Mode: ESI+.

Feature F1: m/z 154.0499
71.9294 4
72.9374 19
90.9477 8
108.9578 3
112.0394 44 C5H6NO2+
113.9637 27
131.9741 12
140.0341 100 C6H6NO3+
145.1517 4
154.0496 11 precursor
Assignment: Ion C7H8NO3+, likely [M+H]+ of C7H7NO3; structure open. RT = 92 s.
Candidates for C7H7NO3 [M+H]+, with the chance of each: 0.09 methyl 3-hydroxypyridine-2-carboxylate, COC(=O)c1ncccc1O | 0.06 methyl 5-hydroxypyridine-2-carboxylate, COC(=O)c1ccc(O)cn1 | 0.03 methyl 4-methylidene-5-oxo-1H-pyrrole-2-carboxylate, C=C1C=C(C(=O)OC)NC1=O | 0.82 not listed

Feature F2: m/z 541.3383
58.0656 3
84.0808 6 C5H10N+
98.0965 7 C6H12N+
100.0754 4 C5H10NO+
107.0493 3
112.1120 30 C7H14N+
129.1385 27 C7H17N2+
151.0751 9 C9H11O2+
155.1183 6 C8H15N2O+
163.0754 3
191.0701 100 C11H11O3+
206.1179 6 C12H16NO2+
247.1440 5 C14H19N2O2+
248.1280 17 C14H18NO3+
277.1898 4
303.1708 4
319.2018 7 C18H27N2O3+
360.2285 3
362.2437 7 C20H32N3O3+
377.2547 14 C20H33N4O3+
393.2863 3
524.3101 2
541.3381 47 precursor
Assignment: Ion C30H45N4O5+, likely [M+H]+ of C30H44N4O5; structure open. RT = 156 s

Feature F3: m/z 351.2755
58.0655 5 C3H8N+
72.0809 3 C4H10N+
84.0808 13 C5H10N+
107.0491 5
112.1120 87 C7H14N+
129.1385 61 C7H17N2+
130.1229 2
149.0587 2 C9H9O2+
165.0888 2
203.2227 6
206.1176 36 C12H16NO2+
220.1336 2
277.1911 24 C16H25N2O2+
334.2478 5
351.2752 100 precursor
Assignment: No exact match. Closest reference: FA 8:2;O amide of spermine ([M+H-H2O]+ 323.2805), shifted by +27.9949 (+CO). (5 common, 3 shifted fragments) Ion formula C19H35N4O2+. The link is tentative. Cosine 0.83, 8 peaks. RT = 157 s

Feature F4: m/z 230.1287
70.0653 7 C4H8N+
80.9605 4
86.0965 31 C5H12N+
87.0998 18
91.0543 11 C7H7+
95.0603 100 C5H7N2+
112.0868 48 C5H10N3+
116.0705 49
117.0737 38
141.9996 3
191.0004 4
212.1181 16 C13H14N3+
230.1285 65 precursor
Assignment: Ion C13H16N3O+, likely [M+H]+ of C13H15N3O; structure open. RT = 57 s.
Candidates for C13H15N3O [M+H]+, with the chance of each: 0.42 N-[2-(1H-imidazol-5-yl)ethyl]-2-phenylacetamide, O=C(Cc1ccccc1)NCCc1cnc[nH]1 | 0.04 N-[2-(1H-imidazol-2-yl)ethyl]-2-phenylacetamide, O=C(Cc1ccccc1)NCCc1ncc[nH]1 | 0.54 not listed

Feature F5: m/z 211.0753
55.0183 2 C3H3O+
95.0856 1
99.0439 1
105.0698 1
109.0646 1
115.0540 1 C9H7+
129.0696 1 C10H9+
133.1013 1
141.0699 2 C11H9+
151.1117 1
152.0621 1
153.0698 6 C12H9+
153.0894 1
154.0776 1
155.0855 13 C12H11+
165.0698 12 C13H9+
168.0569 4 C12H8O+•
169.0648 1 C12H9O+
181.0645 6 C13H9O+
182.0726 1
183.0447 1
183.0803 24 C13H11O+
193.0645 5 C14H9O+
193.1222 1
194.0718 1
194.1535 1
196.0522 1
211.0753 100 precursor
Assignment: Ion formula C14H11O2+; adduct and structure open. May be an in-source fragment. RT = 167 s

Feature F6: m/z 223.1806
70.0654 12 C4H8N+
72.0810 19 C4H10N+
122.0600 14 C7H8NO+
152.1069 5 C9H14NO+
154.1225 4 C9H16NO+
164.1069 40 C10H14NO+
205.1700 5 C13H21N2+
206.1539 100 C13H20NO+
223.1804 23 precursor
Assignment: Ion C13H23N2O+, likely [M+H]+ of C13H22N2O; structure open. RT = 177 s

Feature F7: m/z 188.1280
54.0469 5
74.0239 19 C2H4NO2+
115.1117 8 C7H15O+
128.1069 9 C7H14NO+
129.0910 100 C7H13O2+
142.1224 6 C8H16NO+
144.0809 6
146.0600 22
167.0179 5
Assignment: Ion C9H18NO3+, likely [M+H]+ of C9H17NO3; structure open. Class: Carboxylic acids and derivatives. RT = 101 s.
Candidates for C9H17NO3 [M+H]+, with the chance of each: 0.45 2-amino-4-oxononanoic acid, CCCCCC(=O)CC(N)C(=O)O | 0.55 not listed

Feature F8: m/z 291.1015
139.0381 2
147.0437 2
170.0716 2
202.0764 2
203.0838 2
217.1005 5 C17H13+
221.0949 3
227.0842 2
231.0801 6 C17H11O+
234.0659 2
235.0755 4 C16H11O2+
235.1119 4 C17H15O+
243.0789 2
245.0960 25 C18H13O+
247.0754 5 C17H11O2+
248.0832 4
249.0909 22 C17H13O2+
255.0803 10 C19H11O+
261.0910 14 C18H13O2+
263.1065 60 C18H15O2+
273.0907 61 C19H13O2+
291.0997 100 precursor
Assignment: Ion formula C19H15O3+; adduct and structure open. RT = 170 s

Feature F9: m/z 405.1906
107.0490 5 C7H7O+
131.0490 7 C9H7O+
133.0646 4 C9H9O+
137.0595 3
147.0441 2
151.0752 3
161.0596 9 C10H9O2+
163.0752 17 C10H11O2+
167.0701 100 C9H11O3+
179.0696 3
181.0857 5 C10H13O3+
187.0753 2
193.0857 22 C11H13O3+
355.1532 3
Assignment: Ion formula C22H29O7+; adduct and structure open. RT = 178 s

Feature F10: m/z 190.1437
57.0341 2
64.0935 2
84.0809 3
86.0965 100 C5H12N+
109.1013 6 C8H13+
118.0653 5
120.0715 4
127.1120 7 C8H15O+
130.0650 6
144.1385 20 C8H18NO+
146.0602 8
146.0875 4
147.0629 5
148.0658 16
152.9865 3
172.8626 3
186.0613 3
190.1436 23 precursor
Assignment: Ion C9H20NO3+, likely [M+H]+ of C9H19NO3; structure open. Class: Carboxylic acids and derivatives. RT = 55 s.
Candidates for C9H19NO3 [M+H]+, with the chance of each: 0.15 CCC(C)C(NC(C)CO)C(=O)O | 0.09 CC(C)CC(NC(C)CO)C(=O)O | 0.76 not listed

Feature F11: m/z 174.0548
53.9633 4
108.0630 4
146.0600 100 C9H8NO+
156.1024 5
174.0551 54 precursor
Assignment: Ion C10H8NO2+, likely [M+H]+ of C10H7NO2; structure open. RT = 73 s.
Candidates for C10H7NO2 [M+H]+, with the chance of each: 0.14 N-Phenylmaleimide, O=C1C=CC(=O)N1c1ccccc1 | 0.04 2-quinolinecarboxylic acid, O=C(O)c1ccc2ccccc2n1 | 0.82 not listed

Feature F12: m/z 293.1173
203.0852 2
205.1011 3
211.0752 7 C14H11O2+
219.0815 3
219.1176 2
221.0959 8 C16H13O+
223.0752 11 C15H11O2+
229.1010 6 C18H13+
231.0804 8 C17H11O+
232.0881 3
233.0960 7 C17H13O+
234.0674 3
235.0757 2
236.0836 3
237.0909 7 C16H13O2+
247.0757 4 C17H11O2+
247.1117 12 C18H15O+
249.0908 33 C17H13O2+
250.0987 6
251.0708 2
251.1065 15 C17H15O2+
257.0958 18 C19H13O+
260.0829 3
263.1069 4
265.0858 4
265.1203 14
275.1064 100 C19H15O2+
293.1156 78 precursor
Assignment: Ion formula C19H17O3+; adduct and structure open. RT = 193 s.
Candidates for C19H16O3 [M+H]+, with the chance of each: 0.13 O=C1C=CC=Cc2ccc(O)c(c2)-c2cc(ccc2O)CC1 (in silico) | 0.04 O=C1C=CC=CCc2ccc(O)c(c2)-c2cc(ccc2O)C1 (in silico) | 0.83 not listed

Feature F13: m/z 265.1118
69.0701 2
81.0696 2
83.0855 3
84.0808 3
90.8852 2
98.9755 13
110.9752 4
116.9861 8
122.0712 100 C6H8N3+
128.9850 3
134.9967 5
144.0477 31 C6H10NOS+
144.9810 7
146.9964 4
158.9966 8
162.9913 7
170.9961 11
177.0071 7
189.0069 10
Assignment: Ion formula C12H17N4OS+; adduct and structure open. RT = 26 s

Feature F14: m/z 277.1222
78.0498 1
93.0700 1 C7H9+
95.0490 1 C6H7O+
95.0855 1 C7H11+
107.0489 1 C7H7O+
109.0646 2 C7H9O+
137.0591 1 C8H9O2+
183.0804 1 C13H11O+
189.0909 1 C12H13O2+
191.1065 1
207.0797 1 C15H11O+
211.0750 2 C14H11O2+
217.1214 1
218.0729 1
219.0819 1
221.0968 1 C16H13O+
223.0754 2 C15H11O2+
230.0730 1
231.0811 4 C17H11O+
231.1172 6 C18H15+
234.1048 1
235.0755 12 C16H11O2+
235.1115 1 C17H15O+
236.0841 3 C16H12O2+•
244.0876 2 C18H12O+•
245.9945 1
247.0749 2 C17H11O2+
248.0827 6 C17H12O2+•
249.0910 18 C17H13O2+
249.1275 7 C18H17O+
259.1115 18 C19H15O+
259.1371 1
259.1681 1
262.0995 4 C18H14O2+•
263.1055 1
277.1222 100 precursor
Assignment: Ion formula C19H17O2+; adduct and structure open. RT = 173 s

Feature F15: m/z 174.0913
51.0507 2
116.0213 3
146.0599 31 C9H8NO+
156.1016 3
174.0911 100 precursor
Assignment: Ion C11H12NO+, likely [M+H]+ of C11H11NO; structure open. RT = 76 s

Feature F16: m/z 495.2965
70.0654 4 C4H8N+
75.0899 3
84.0810 16 C5H10N+
97.8676 4
98.0967 7 C6H12N+
100.0756 24 C5H10NO+
112.1121 29 C7H14N+
155.1180 17 C8H15N2O+
199.2106 4
213.0907 7 C14H13O2+
225.0914 9 C15H13O2+
253.0854 4 C16H13O3+
271.0964 8 C16H15O4+
324.1578 5 C18H20N4O2+•
421.2131 5 C25H29N2O4+
440.1909 4
452.2539 14 C26H34N3O4+
466.2694 25 C27H36N3O4+
478.2695 8 C28H36N3O4+
495.2958 100 precursor
Assignment: Ion C28H39N4O4+, likely [M+H]+ of C28H38N4O4; structure open. Class: Macrolactams. RT = 150 s.
Candidates for C28H38N4O4 [M+H]+, with the chance of each: 0.18 O=C1CC2NCCCNCCCCN(CCCN1)C(=O)CCc1ccc(O)c(c1)Oc1ccc2cc1 (in silico) | 0.82 not listed

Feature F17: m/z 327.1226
123.0439 10 C7H7O2+
147.0438 16 C9H7O2+
151.0389 3
163.0389 12 C9H7O3+
165.0694 3
175.0389 64 C10H7O3+
177.0545 5 C10H9O3+
183.0809 5 C13H11O+
189.0546 6 C11H9O3+
197.0947 3
199.0753 5 C13H11O2+
205.0497 10 C11H9O4+
207.0805 5 C15H11O+
211.0753 100 C14H11O2+
217.0497 4
221.0954 3
223.0752 18 C15H11O2+
225.0552 4
225.0909 72 C15H13O2+
231.0809 6 C17H11O+
237.0911 5 C16H13O2+
239.1063 4 C16H15O2+
241.0854 4 C15H13O3+
245.0960 6 C18H13O+
248.0831 4
249.0912 20 C17H13O2+
251.0703 5 C16H11O3+
253.0857 44 C16H13O3+
263.1062 10 C18H15O2+
265.0856 4 C17H13O3+
267.1014 19 C17H15O3+
273.0909 4
281.1167 2
291.1017 20 C19H15O3+
309.0774 2
309.1108 17
Assignment: Ion formula C19H19O5+; adduct and structure open. RT = 169 s

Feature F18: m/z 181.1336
56.9652 4
67.0545 7 C5H7+
70.0655 13 C4H8N+
72.0810 11 C4H10N+
91.0543 7 C7H7+
93.0699 12 C7H9+
95.0490 5 C6H7O+
95.8665 5
98.1260 4
99.0439 9
107.0853 6 C8H11+
121.0647 22 C8H9O+
121.1008 6
135.0801 16 C9H11O+
149.0591 9
163.0750 14
164.1073 8 C10H14NO+
181.1334 100 precursor
Assignment: Ion formula C10H17N2O+; adduct and structure open. RT = 43 s

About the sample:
Source given for the study: environmental samples
Acquired on: Q Exactive
Run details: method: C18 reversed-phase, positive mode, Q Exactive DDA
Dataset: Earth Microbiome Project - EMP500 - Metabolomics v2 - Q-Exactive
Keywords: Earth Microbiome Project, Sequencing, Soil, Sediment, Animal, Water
